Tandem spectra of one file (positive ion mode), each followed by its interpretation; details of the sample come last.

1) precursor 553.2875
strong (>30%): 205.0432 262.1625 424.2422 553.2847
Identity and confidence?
No annotation. RT 64.1 min.

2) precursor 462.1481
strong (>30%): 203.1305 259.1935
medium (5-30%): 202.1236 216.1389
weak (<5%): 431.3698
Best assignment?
Unknown. RT 62.9 min.

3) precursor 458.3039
strong (>30%): 440.2921 [C26H38N3O3+ loss of H2O] 458.3020 [C26H40N3O4+ (precursor)]
medium (5-30%): 206.0924 [C10H12N3O2+] 257.1158 [C14H15N3O2+•] 410.2806 [C25H36N3O2+ loss of CH4O2]
weak (<5%): 202.0984 [C11H12N3O+] 242.0919 [C13H12N3O2+] 397.2505 [C24H33N2O3+ loss of C2H7NO] 412.2982 [C25H38N3O2+ loss of CH2O2] 422.2820 [C26H36N3O2+ loss of 2 H2O]
Annotation?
Ion formula C26H40N3O4+; adduct and structure open. Confidence 0.98. RT 64.2 min.

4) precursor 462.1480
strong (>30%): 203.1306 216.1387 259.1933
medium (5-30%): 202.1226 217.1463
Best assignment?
No confident match or formula. RT 63.0 min.

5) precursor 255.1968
strong (>30%): 71.0501 [C4H7O+] 133.1014 [C10H13+] 201.1640 [C15H21+ loss of 3 H2O] 219.1748 [C15H23O+ loss of 2 H2O] 237.1849 [C15H25O2+ loss of H2O]
medium (5-30%): 81.0706 [C6H9+] 121.1013 [C9H13+] 139.1120 [C9H15O+] 149.1329 [C11H17+] 153.1279 [C10H17O+]
Identity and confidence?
Ion formula C15H27O3+; adduct and structure open. Confidence 1.00. RT 63.7 min.

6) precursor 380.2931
strong (>30%): 84.0816 [C5H10N+] 130.0863 [C6H12NO2+] 251.2118 [C15H27N2O+] 334.2849 [C20H36N3O+ loss of CH2O2] 380.2900 [C21H38N3O3+ (precursor)]
medium (5-30%): 224.2029 295.8042 348.1833
weak (<5%): 86.8730 172.1438
Annotation?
C21H38N3O3+; most likely C21H37N3O3 as [M+H]+. No structure assigned. Class: Carboxylic acids and derivatives. Confidence 0.88. RT 61.6 min.
Chance of each structure for C21H37N3O3 [M+H]+: NC(CCCCNC(=O)CCCCCCCCCCn1cccc1)C(=O)O (in silico) (0.15) | CC1(C)NC2CCC(C2)C(=O)C2(NCCCCC(N)C(=O)O)CCCC1C2 (0.04) | His-C15:0, CCCCCCCCCCCCCCC(=O)NC(Cc1ncc[nH]1)C(=O)O (0.04) | NCCCCC(NC(=O)CCCCCCCCCCn1cccc1)C(=O)O (in silico) (0.03) | other (0.74)

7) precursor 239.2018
strong (>30%): 69.0709 [C5H9+] 81.0708 [C6H9+] 83.0864 [C6H11+] 95.0862 [C7H11+] 97.1019 [C7H13+] 133.1015 147.1168 203.1797 [C15H23+ loss of 2 H2O] 221.1899 [C15H25O+ loss of H2O]
medium (5-30%): 109.1018 [C8H13+]
Which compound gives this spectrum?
Level 3: related to FA 18:2, with -C3H6 (-42.0470 Da). Likely C15H26O2, observed as [M+H]+. Most simply C3H6 fewer (shorter chain), position undetermined. The formula is firmer than the structure. RT 64.1 min.

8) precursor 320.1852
strong (>30%): 276.1927 [C15H27NNaO2+ loss of CO2] 302.1724 [C16H25NNaO3+ loss of H2O] 320.1833 [C16H27NNaO4+ (precursor)]
medium (5-30%): 260.1620 [C14H23NNaO2+ loss of C2H4O2]
weak (<5%): 59.0119 218.1894 [C13H25NNa+] 233.8209 251.1244 313.8216
Best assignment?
Ion formula C16H27NNaO4+; adduct and structure open. Confidence 0.98. RT 61.3 min.

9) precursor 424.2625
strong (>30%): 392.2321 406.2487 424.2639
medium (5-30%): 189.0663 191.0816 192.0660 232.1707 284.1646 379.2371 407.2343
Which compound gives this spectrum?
Unassigned. RT 60.4 min.

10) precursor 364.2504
strong (>30%): 248.2010 [C16H26NO+] 364.2483 [C21H34NO4+ (precursor)]
medium (5-30%): 192.1396 [C12H18NO+] 318.2439 [C20H32NO2+ loss of CH2O2] 346.2389 [C21H32NO3+ loss of H2O]
Which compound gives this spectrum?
C21H34NO4+; most likely C21H33NO4 as [M+H]+. No structure assigned. Confidence 0.81. RT 61.9 min.

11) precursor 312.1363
strong (>30%): 266.1291 [C16H16N3O+ loss of CH2O2] 271.2629
medium (5-30%): 57.0710 [C4H9+] 103.0761 [C5H11O2+] 185.0711 [C11H9N2O+] 213.0662 [C12H9N2O2+ loss of C5H9NO] 312.1349 [C17H18N3O3+ (precursor)]
weak (<5%): 71.0865 [C5H11+] 117.0916
What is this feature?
C17H18N3O3+; most likely C17H17N3O3 as [M+H]+. No structure assigned. Confidence 0.98. RT 59.7 min.
Chance of each structure for C17H17N3O3 [M+H]+: CC(C)C(NC(=O)c1cc2c(cn1)[nH]c1ccccc12)C(=O)O (0.30) | other (0.70)

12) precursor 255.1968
strong (>30%): 57.0710 [C4H9+] 85.0656 [C5H9O+] 119.0859 [C9H11+] 135.1168 [C10H15+] 153.1273 [C10H17O+] 219.1748 [C15H23O+ loss of 2 H2O] 237.1846 [C15H25O2+ loss of H2O]
medium (5-30%): 137.0968 [C9H13O+] 191.1796 [C14H23+ loss of CH2O2 + H2O] 201.1641 [C15H21+ loss of 3 H2O]
Identity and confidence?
Ion formula C15H27O3+; adduct and structure open. Confidence 1.00. RT 64.3 min.

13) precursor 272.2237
strong (>30%): 100.0399 [C4H6NO2+] 182.1905 [C12H24N+ loss of C3H6O3] 226.2165 [C14H28NO+ loss of CH2O2] 254.2114 [C15H28NO2+ loss of H2O]
medium (5-30%): 72.0453 [C3H6NO+] 110.0604 [C6H8NO+] 198.2215 [C13H28N+ loss of C2H2O3] 200.2010 [C12H26NO+ loss of C3H4O2] 236.2009 [C15H26NO+ loss of 2 H2O] 272.2219 [C15H30NO3+ (precursor)]
Annotation?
C15H30NO3+; most likely C15H29NO3 as [M+H]+. No structure assigned. Confidence 0.81. RT 62.5 min.

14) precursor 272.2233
strong (>30%): 69.0708 [C5H9+] 81.0707 [C6H9+] 83.0863 [C6H11+] 93.0707 [C7H9+] 95.0863 [C7H11+] 97.1019 [C7H13+] 109.1017 [C8H13+] 121.1014 [C9H13+] 177.1638 [C13H21+ loss of C2H9NO3] 237.1847 [C15H25O2+ loss of H2O + NH3]
Annotation?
Ion formula C15H30NO3+; adduct and structure open. Confidence 0.99. RT 65.0 min.

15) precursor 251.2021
strong (>30%): 251.2007 [C16H27O2+ (precursor)]
medium (5-30%): 81.0707 [C6H9+] 83.0863 [C6H11+] 95.0862 [C7H11+] 107.0863 [C8H11+] 109.1017 [C8H13+] 121.1014 [C9H13+] 135.1171 [C10H15+] 149.1325 [C11H17+] 205.1952 [C15H25+ loss of CH2O2]
Annotation?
C16H27O2+; most likely C16H26O2 as [M+H]+. No structure assigned. Confidence 0.91. RT 63.7 min.
Chance of each structure for C16H26O2 [M+H]+: Sclareolide, CC1(C)CCCC2(C)C1CCC1(C)OC(=O)CC12 (0.11) | other (0.89)

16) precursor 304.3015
strong (>30%): 304.2999 [C21H38N+ (precursor)]
medium (5-30%): 58.0662 [C3H8N+] 91.0549 [C7H7+] 212.2376 [C14H30N+ loss of C7H8]
weak (<5%): 83.0734 217.9027 226.8940 301.1947
What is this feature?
Ion formula C21H38N+; adduct and structure open. Confidence 1.00. RT 62.5 min.

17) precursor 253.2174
strong (>30%): 69.0708 [C5H9+] 81.0709 [C6H9+] 83.0864 [C6H11+] 95.0862 [C7H11+] 97.1017 [C7H13+] 133.1013 [C10H13+] 147.1168 161.1334 217.1954 [C16H25+ loss of 2 H2O] 235.2064 [C16H27O+ loss of H2O]
What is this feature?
Ion formula C16H29O2+; adduct and structure open. Class: Fatty Acyls. Confidence 1.00. RT 64.6 min.

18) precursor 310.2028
strong (>30%): 121.0651 [C8H9O+] 122.0604 [C7H8NO+] 138.0914 [C8H12NO+] 232.1697 [C15H22NO+ loss of C2H6O3]
medium (5-30%): 84.0452 [C4H6NO+] 85.1020 [C6H13+] 94.0659 [C6H8N+] 113.0966 [C7H13O+] 148.0759 [C9H10NO+] 250.1807 [C15H24NO2+ loss of C2H4O2]
Best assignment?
Ion formula C17H28NO4+; adduct and structure open. Confidence 0.99. RT 61.3 min.

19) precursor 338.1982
strong (>30%): 294.2061 [C17H28NO3+ loss of CO2]
medium (5-30%): 238.1806 [C14H24NO2+] 320.1865 [C18H26NO4+ loss of H2O]
Annotation?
Ion formula C18H28NO5+; adduct and structure open. Confidence 1.00. RT 59.9 min.

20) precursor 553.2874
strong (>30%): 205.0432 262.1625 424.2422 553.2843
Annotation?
Unknown. RT 64.2 min.

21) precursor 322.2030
strong (>30%): 276.1959 [C17H26NO2+ loss of CH2O2] 322.2014 [C18H28NO4+ (precursor)]
medium (5-30%): 136.0396 [C7H6NO2+] 182.0452 [C8H8NO4+]
weak (<5%): 248.2011 [C16H26NO+ loss of C2H2O3] 252.8747
Best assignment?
C18H28NO4+; most likely C18H27NO4 as [M+H]+. No structure assigned. Confidence 0.90. RT 64.3 min.

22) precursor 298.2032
strong (>30%): 238.1802 [C14H24NO2+ loss of C2H4O2] 280.1908 [C16H26NO3+ loss of H2O]
medium (5-30%): 210.1850 [C13H24NO+ loss of C3H4O3] 212.2010 [C13H26NO+ loss of C3H2O3]
weak (<5%): 252.1959 [C15H26NO2+ loss of CH2O2]
What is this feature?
C16H28NO4+; most likely C16H27NO4 as [M+H]+. No structure assigned. Confidence 0.98. RT 61.3 min.

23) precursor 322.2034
strong (>30%): 276.1959 [C17H26NO2+ loss of CH2O2] 322.2013 [C18H28NO4+ (precursor)]
medium (5-30%): 136.0395 [C7H6NO2+] 182.0450 [C8H8NO4+] 248.2011 [C16H26NO+ loss of C2H2O3]
weak (<5%): 150.0554 [C8H8NO2+]
What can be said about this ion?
C18H28NO4+; most likely C18H27NO4 as [M+H]+. No structure assigned. Confidence 0.90. RT 63.1 min.

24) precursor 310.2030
strong (>30%): 81.0707 [C6H9+] 95.0861 [C7H11+] 104.0348 [C3H6NO3+] 109.1018 [C8H13+] 179.1806 [C13H23+] 193.0509 196.2063 [C13H26N+] 264.1964 [C16H26NO2+ loss of CH2O2] 265.1801 [C16H25O3+ loss of CH3NO]
medium (5-30%): 130.0506 [C5H8NO3+]
What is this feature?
Ion formula C17H28NO4+; adduct and structure open. Confidence 0.99. RT 59.9 min.

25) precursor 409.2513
strong (>30%): 292.1907 [C17H26NO3+]
medium (5-30%): 236.2021 [C15H26NO+] 363.2428 [C24H31N2O+ loss of CH2O2]
Which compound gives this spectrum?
Best ion formula, uncertain: C25H33N2O3+. Confidence 0.65. RT 63.3 min.

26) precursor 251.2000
strong (>30%): 81.0708 [C6H9+] 95.0862 [C7H11+] 109.1019 [C8H13+] 121.1017 [C9H13+] 123.1171 [C9H15+] 135.1171 [C10H15+] 233.1911 [C16H25O+ loss of H2O] 251.2011 [C16H27O2+ (precursor)]
medium (5-30%): 149.1328 [C11H17+] 191.1803 [C14H23+ loss of C2H4O2]
What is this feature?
Ion formula C16H27O2+; adduct and structure open. Class: Fatty Acyls. Confidence 1.00. RT 65.0 min.

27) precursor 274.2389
strong (>30%): 203.1797 [C15H23+ loss of H9NO3] 221.1903 [C15H25O+ loss of 2 H2O + NH3]
medium (5-30%): 69.0708 [C5H9+] 83.0865 [C6H11+] 95.0863 [C7H11+] 97.1019 [C7H13+] 121.1015 [C9H13+] 133.1015 [C10H13+] 147.1170 [C11H15+] 179.1806 [C13H23+ loss of C2H9NO3]
Which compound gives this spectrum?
C15H32NO3+; most likely C15H28O3 as [M+NH4]+. No structure assigned. Confidence 0.94. RT 64.2 min.

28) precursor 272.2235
strong (>30%): 84.0452 [C4H6NO+] 100.0399 [C4H6NO2+] 236.2010 [C15H26NO+ loss of 2 H2O] 254.2116 [C15H28NO2+ loss of H2O] 272.2220 [C15H30NO3+ (precursor)]
medium (5-30%): 72.0454 [C3H6NO+] 81.0707 [C6H9+] 95.0862 [C7H11+] 182.1905 226.2167
Identity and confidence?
Level 3: related to the [M+H]+ ion of 2-hydroxypentadecanal oxime, CCCCCCCCCCCCCC(O)C=NO, with +O -H2 (+13.9793 Da). Likely C15H29NO3, observed as [M+H]+. The scaffold is a hypothesis. RT 61.6 min.

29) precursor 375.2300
strong (>30%): 358.2010 [C21H28NO4+ loss of NH3]
medium (5-30%): 314.2112 [C20H28NO2+ loss of CH3NO2] 325.1913 [C20H25N2O2+ loss of CH6O2] 330.2065 [C20H28NO3+ loss of CH3NO] 357.2177 [C21H29N2O3+ loss of H2O]
What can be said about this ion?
C21H31N2O4+; most likely C21H30N2O4 as [M+H]+. No structure assigned. Confidence 0.76. RT 62.8 min.

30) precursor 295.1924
strong (>30%): 57.0710 [C4H9+] 85.0292 [C4H5O2+] 101.0239 [C4H5O3+] 193.1226 [C12H17O2+] 221.1174 [C13H17O3+ loss of C4H10O]
medium (5-30%): 83.0863 [C6H11+] 139.1119 [C9H15O+] 175.1119 [C12H15O+] 203.1068 239.1279 [C13H19O4+ loss of C4H8]
Identity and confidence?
C17H27O4+; most likely C17H26O4 as [M+H]+. No structure assigned. Confidence 0.88. RT 62.4 min.

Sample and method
Source: Streptomyces coelicolor
Mass spectrometer: Diones UltiMate 3000
Preparation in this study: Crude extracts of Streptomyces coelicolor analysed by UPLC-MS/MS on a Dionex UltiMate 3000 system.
Project: Streptomyces data August 2019
